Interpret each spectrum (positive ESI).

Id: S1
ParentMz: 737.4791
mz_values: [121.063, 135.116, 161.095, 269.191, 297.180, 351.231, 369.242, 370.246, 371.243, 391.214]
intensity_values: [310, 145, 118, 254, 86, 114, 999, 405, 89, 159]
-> Not annotated. It comes off at 329 s.

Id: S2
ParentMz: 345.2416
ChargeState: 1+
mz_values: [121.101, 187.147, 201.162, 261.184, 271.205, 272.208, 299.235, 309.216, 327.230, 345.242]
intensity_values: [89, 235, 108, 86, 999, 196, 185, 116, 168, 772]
ann: ["C9H13+", "C14H19+", "C15H21+", "C17H25O2+ (C5H8O lost)", "C19H27O+ (C3H6O2 lost)", null, "C21H31O+ (CH2O2 lost)", null, "C22H31O2+ (H2O lost)", "C22H33O3+ (precursor)"]
-> Ion formula C22H33O3+; adduct and structure open. It comes off at 329 s.

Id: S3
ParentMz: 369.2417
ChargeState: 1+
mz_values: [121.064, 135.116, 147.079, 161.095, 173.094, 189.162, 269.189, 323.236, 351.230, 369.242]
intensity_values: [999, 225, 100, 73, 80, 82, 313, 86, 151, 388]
ann: ["C8H9O+", "C10H15+", "C10H11O+", "C11H13O+", "C12H13O+", "C14H21+", "C19H25O+", "C23H31O+ (CH2O2 lost)", "C24H31O2+ (H2O lost)", "C24H33O3+ (precursor)"]
-> Ion formula C24H33O3+; adduct and structure open. Class: Steroids and steroid derivatives. It comes off at 330 s.

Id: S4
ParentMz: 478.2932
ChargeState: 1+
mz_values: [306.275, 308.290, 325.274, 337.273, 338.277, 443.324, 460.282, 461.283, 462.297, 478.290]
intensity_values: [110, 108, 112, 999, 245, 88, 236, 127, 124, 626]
ann: ["C20H36NO+", null, null, "C21H37O3+", null, null, "C23H43NO6P+ (H2O lost)", null, null, "C23H45NO7P+ (precursor)"]
-> [M+H]+ of LPE 18:2, C23H44NO7P (rule-based lipid annotation). It comes off at 336 s.

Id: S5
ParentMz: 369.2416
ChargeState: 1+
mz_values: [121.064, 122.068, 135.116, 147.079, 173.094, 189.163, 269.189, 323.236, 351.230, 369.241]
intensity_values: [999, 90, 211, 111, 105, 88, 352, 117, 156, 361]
ann: ["C8H9O+", null, "C10H15+", "C10H11O+", "C12H13O+", "C14H21+", "C19H25O+", "C23H31O+ (CH2O2 lost)", "C24H31O2+ (H2O lost)", "C24H33O3+ (precursor)"]
-> Ion formula C24H33O3+; adduct and structure open. Class: Steroids and steroid derivatives. It comes off at 329 s.

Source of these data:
Sample origin: Homo sapiens
Mass spectrometer: maXis
Study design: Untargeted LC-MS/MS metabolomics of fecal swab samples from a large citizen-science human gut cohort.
Material: feces
Extract: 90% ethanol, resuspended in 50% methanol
Title: AmericanGut3K dataset
